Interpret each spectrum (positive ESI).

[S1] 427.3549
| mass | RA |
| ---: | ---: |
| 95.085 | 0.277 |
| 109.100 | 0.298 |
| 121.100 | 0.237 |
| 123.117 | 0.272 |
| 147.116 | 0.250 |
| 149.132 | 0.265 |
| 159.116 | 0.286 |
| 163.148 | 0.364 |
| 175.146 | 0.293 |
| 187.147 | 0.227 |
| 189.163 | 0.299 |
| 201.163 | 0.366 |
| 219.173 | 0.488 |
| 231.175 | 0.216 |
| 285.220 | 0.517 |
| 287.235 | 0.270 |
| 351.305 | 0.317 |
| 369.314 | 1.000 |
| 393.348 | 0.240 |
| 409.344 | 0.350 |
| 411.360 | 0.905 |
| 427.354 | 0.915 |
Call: The ion is C29H47O2+. Retention time: 679 s.
Fragment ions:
  427.354: precursor
  409.344: C29H45O+ (H2O lost)
  369.314: C26H41O+ (C3H6O lost)
  287.235: C20H31O+
  285.220: C20H29O+
  219.173: C15H23O+
  201.163: C15H21+
  189.163: C14H21+
  187.147: C14H19+
  175.146: C13H19+
  163.148: C12H19+
  159.116: C12H15+
  123.117: C9H15+
  109.100: C8H13+
  95.085: C7H11+

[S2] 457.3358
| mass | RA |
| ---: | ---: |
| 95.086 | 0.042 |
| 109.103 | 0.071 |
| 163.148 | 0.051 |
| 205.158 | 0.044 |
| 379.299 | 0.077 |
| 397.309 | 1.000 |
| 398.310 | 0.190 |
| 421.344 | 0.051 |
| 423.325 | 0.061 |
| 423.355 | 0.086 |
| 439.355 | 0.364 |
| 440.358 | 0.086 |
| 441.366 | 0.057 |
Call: Not annotated. Retention time: 677 s.

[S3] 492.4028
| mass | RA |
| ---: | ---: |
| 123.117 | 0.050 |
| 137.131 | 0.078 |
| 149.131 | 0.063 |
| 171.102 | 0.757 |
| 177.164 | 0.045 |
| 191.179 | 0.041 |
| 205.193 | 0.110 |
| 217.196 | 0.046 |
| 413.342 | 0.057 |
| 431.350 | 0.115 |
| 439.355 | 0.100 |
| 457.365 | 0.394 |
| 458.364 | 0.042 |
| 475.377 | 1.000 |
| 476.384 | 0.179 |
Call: Likely formula C30H50O4 ([M+NH4]+, ion C30H54NO4+). Retention time: 696 s.
Fragment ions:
  476.384: C30H52O4+•
  475.377: C30H51O4+ (NH3 lost)
  457.365: C30H49O3+ (H2O + NH3 lost)
  439.355: C30H47O2+ (2 H2O + NH3 lost)
  431.350: C28H47O3+ (C2H7NO lost)
  205.193: C15H25+
  137.131: C10H17+

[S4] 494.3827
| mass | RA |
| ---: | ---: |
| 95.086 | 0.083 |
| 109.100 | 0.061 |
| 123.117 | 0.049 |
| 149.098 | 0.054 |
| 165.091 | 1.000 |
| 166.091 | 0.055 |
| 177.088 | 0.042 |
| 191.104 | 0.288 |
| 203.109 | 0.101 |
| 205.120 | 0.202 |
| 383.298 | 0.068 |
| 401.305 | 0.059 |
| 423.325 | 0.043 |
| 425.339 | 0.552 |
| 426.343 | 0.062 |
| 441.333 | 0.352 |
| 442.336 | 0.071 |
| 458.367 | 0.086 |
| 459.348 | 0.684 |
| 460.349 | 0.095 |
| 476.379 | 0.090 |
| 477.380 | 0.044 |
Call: No confident match or formula. Retention time: 667 s.

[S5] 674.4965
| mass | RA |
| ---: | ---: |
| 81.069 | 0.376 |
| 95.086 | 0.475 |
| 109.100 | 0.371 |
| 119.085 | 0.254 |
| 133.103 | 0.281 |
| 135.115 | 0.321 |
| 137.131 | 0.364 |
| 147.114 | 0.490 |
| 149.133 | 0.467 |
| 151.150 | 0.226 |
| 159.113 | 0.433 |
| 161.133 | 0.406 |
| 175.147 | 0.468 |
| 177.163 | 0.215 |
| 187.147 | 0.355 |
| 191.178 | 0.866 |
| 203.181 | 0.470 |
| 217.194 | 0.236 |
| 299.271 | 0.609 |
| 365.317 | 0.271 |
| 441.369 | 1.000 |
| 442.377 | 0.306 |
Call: Likely formula C40H64O7 ([M+NH4]+, ion C40H68NO7+). Retention time: 699 s.
Fragment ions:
  442.377: C30H50O2+•
  441.369: C30H49O2+
  365.317: C27H41+
  299.271: C22H35+
  217.194: C16H25+
  191.178: C14H23+
  187.147: C14H19+
  177.163: C13H21+
  175.147: C13H19+
  137.131: C10H17+
  119.085: C9H11+
  109.100: C8H13+
  81.069: C6H9+

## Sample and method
Sample origin: Euphorbia lagascae
Instrument: maXis
Study design: Pooled ethyl acetate extracts of 43 Euphorbia species from a botanical garden greenhouse were profiled by LC-MS/MS to compare specialized metabolite diversity across species and subgeneric clades. The design is a species survey with one pooled extract per species.
Preparation in this study: Frozen whole plants ground, extracted with ethyl acetate then acetonitrile under sonication, redissolved at 10 mg/ml in methanol/acetonitrile 3:7 with ammonium formate; qTOF maXis II, ESI positive, reverse phase C18.
Setting: botanical garden greenhouse
Material: whole plant, pooled specimens
Extract: ethyl acetate then acetonitrile
Method: LC-MS/MS reverse phase C18, ESI positive, qTOF maXis II
Project: Metabolomic profiles of 43 Euphorbia species
